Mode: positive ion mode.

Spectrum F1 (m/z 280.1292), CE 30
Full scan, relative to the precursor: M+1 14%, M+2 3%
246.0763	999
120.0808	978	C8H10N+ phenylalanine immonium
200.0708	975	C12H10NO2+
263.1027	713	C13H15N2O4+
177.1025	679	C10H13N2O+
175.0868	610	C10H11N2O+
221.0922	578	C11H13N2O3+ (piece *C(N)C(=O)NC(Cc1ccccc1)C(=O)O)
87.0557	466	C3H7N2O+
166.0863	429	C9H12NO2+ (piece *NC(Cc1ccccc1)C(=O)O)
86.0969	298	C5H12N+
280.1295	262	C13H18N3O4+ (precursor)
234.1246	233	C12H16N3O2+
205.0974	207
245.0919	154	C13H13N2O3+
131.0493	106	C9H7O+
172.0758	102	C11H10NO+
91.0546	94	C7H7+ benzyl/tropylium
70.0288	91	C3H4NO+
182.0598	90	C12H8NO+
262.1195	85	C13H16N3O3+
84.0814	84	C5H10N+
217.0976	81	C12H13N2O2+
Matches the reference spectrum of asparaginyl-phenylalanine. Formula C13H17N3O4, ion [M+H]+, structure NC(=O)CC(N)C(=O)NC(Cc1ccccc1)C(=O)O. (Organic acids and derivatives / Carboxylic acids and derivatives). Retention time: 271 s.

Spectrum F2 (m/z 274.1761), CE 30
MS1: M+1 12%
129.1022	999	C6H13N2O+
157.0973	447	C7H13N2O2+
72.0808	398	C4H10N+
121.0648	144	C8H9O+
118.0862	141	C5H12NO2+
84.0813	41	C5H10N+
86.0969	27
70.0650	20
274.1774	19	C12H24N3O4+ (precursor)
126.0220	18
55.0544	11
C12H24N3O4+; most likely C12H23N3O4 as [M+H]+. No structure assigned. Retention time: 271 s.
Structure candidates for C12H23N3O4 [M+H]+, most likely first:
  Gly-Val-Val, CC(C)C(NC(=O)C(NC(=O)CN)C(C)C)C(=O)O, p=0.45
  Val-Gly-Val, CC(C)C(N)C(=O)NCC(=O)NC(C(=O)O)C(C)C, p=0.05
  none of these, p=0.50

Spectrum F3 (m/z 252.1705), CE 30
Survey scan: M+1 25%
58.0654	999	C3H8N+
101.1075	637	C5H13N2+
72.0808	585	C4H10N+
252.1715	507	C13H22N3O2+ (precursor)
190.0869	402
164.0706	354	C9H10NO2+
86.0970	280	C5H12N+
173.1292	234	C8H17N2O2+
84.0810	186	C5H10N+
104.1072	162	C5H14NO+
235.1451	146	C13H19N2O2+
144.9615	134
70.0651	132	C4H8N+
60.0446	127	C2H6NO+
129.1026	126	C6H13N2O+
147.1134	108	C6H15N2O2+
187.0088	72
130.0865	67	C6H12NO2+
207.1140	66
136.0622	60
178.0866	55	C10H12NO2+
158.0598	52
C13H22N3O2+; most likely C13H21N3O2 as [M+H]+. No structure assigned. Retention time: 271 s.

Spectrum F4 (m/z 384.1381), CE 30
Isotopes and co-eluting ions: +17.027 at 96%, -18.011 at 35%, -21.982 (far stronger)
384.1369	999	C14H23N3NaO8+ (precursor)
271.0537	335	C8H12N2NaO7+
70.0653	151	C4H8N+
84.0811	131	C5H10N+
156.0264	121	C4H7NNaO4+
86.0966	98	C5H12N+
269.1096	90
129.1016	64	C6H13N2O+
110.0708	63	C5H8N3+
130.0861	43	C6H12NO2+
116.0702	41	C5H10NO2+
84.0445	41	C4H6NO+
136.0758	41	C8H10NO+
72.0807	35	C4H10N+
198.0387	29
156.0766	28	C6H10N3O2+
185.0534	25	C5H10N2NaO4+
315.6898	24
106.9724	24
145.9155	24
141.1032	23	C7H13N2O+
252.1705	22
C14H23N3NaO8+; most likely C14H23N3O8 as [M+Na]+. No structure assigned. This ion alone may not settle the call. Retention time: 272 s.

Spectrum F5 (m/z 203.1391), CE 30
132.1020	999	C6H14NO2+
72.0808	518	C4H10N+
86.0970	340	C5H12N+
143.1184	182	C7H15N2O+
203.1383	170	C9H19N2O3+ (precursor)
70.0651	78	C4H8N+
168.0297	43
107.0491	40
84.0813	38
114.9710	38
185.0551	37
Ion formula C9H19N2O3+; adduct and structure open. Likely class: Carboxylic acids and derivatives. Retention time: 272 s.

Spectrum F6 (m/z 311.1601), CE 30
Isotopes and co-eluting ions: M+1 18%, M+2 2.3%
311.1601	999	C15H23N2O5+ (precursor)
140.0708	122	C7H10NO2+
84.0813	106	C5H10N+
130.0864	60	C6H12NO2+
269.1492	37	C13H21N2O4+
86.0969	34	C5H12N+
126.0914	27	C7H12NO+
154.0867	17	C8H12NO2+
224.1285	17	C12H18NO3+
60.0446	14	C2H6NO+
267.1696	11	C14H23N2O3+
110.0960	10	C7H12N+
85.0652	10	C5H9O+
128.1070	9	C7H14NO+
172.0967	7	C8H14NO3+
223.1441	6	C12H19N2O2+
72.0442	5	C3H6NO+
293.1484	5
C15H23N2O5+; most likely C15H22N2O5 as [M+H]+. No structure assigned. Likely class: Carboxylic acids and derivatives. Retention time: 273 s.
Structure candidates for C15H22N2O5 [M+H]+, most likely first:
  COc1cn(CCCCC(NC(C)=O)C(=O)O)c(C)cc1=O (in silico), p=0.07
  CCc1c(O)c(=O)ccn1CCCCC(NC(C)=O)C(=O)O (in silico), p=0.03
  none of these, p=0.90

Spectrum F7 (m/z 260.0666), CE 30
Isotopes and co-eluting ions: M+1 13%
260.0666	999	C12H10N3O4+ (precursor)
232.0717	583	C11H10N3O3+
214.0612	165	C11H8N3O2+
224.0918	30
242.0561	24	C12H8N3O3+
198.0667	21
120.0808	19
86.0968	16
70.0652	14
84.0813	14
109.0283	13
242.1031	12
157.0636	12
116.0703	11
232.0513	9
186.0664	7
72.0806	7
65.0138	7
65.0176	6
C12H10N3O4+; most likely C12H9N3O4 as [M+H]+. No structure assigned. Retention time: 273 s.
Structure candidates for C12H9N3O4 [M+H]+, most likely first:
  6-(1,3-benzodioxol-5-ylamino)pyrazine-2-carboxylic acid, O=C(O)c1cncc(Nc2ccc3c(c2)OCO3)n1, p=0.18
  none of these, p=0.82

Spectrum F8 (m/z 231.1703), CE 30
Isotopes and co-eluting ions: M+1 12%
72.0808	999	C4H10N+
231.1705	145	C11H23N2O3+ (precursor)
132.1020	83	C6H14NO2+
86.0969	67	C5H12N+
55.0545	58	C4H7+
185.1649	42	C10H21N2O+
C11H23N2O3+; most likely C11H22N2O3 as [M+H]+. No structure assigned. Likely class: Carboxylic acids and derivatives. Retention time: 274 s.
Structure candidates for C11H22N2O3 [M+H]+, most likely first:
  Valylleucine, CC(C)CC(NC(=O)C(N)C(C)C)C(=O)O, p=0.08
  ValylIsoleucine, CCC(C)C(NC(=O)C(N)C(C)C)C(=O)O, p=0.05
  none of these, p=0.87

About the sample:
Acquired on: Thermo Q Exactive Orbitrap
Study design: Mouse intestinal contents were profiled by untargeted metabolomics to see how enterotoxigenic Bacteroides fragilis and its toxin BFT change the gut metabolome.
Run type: pooled QC
Sample: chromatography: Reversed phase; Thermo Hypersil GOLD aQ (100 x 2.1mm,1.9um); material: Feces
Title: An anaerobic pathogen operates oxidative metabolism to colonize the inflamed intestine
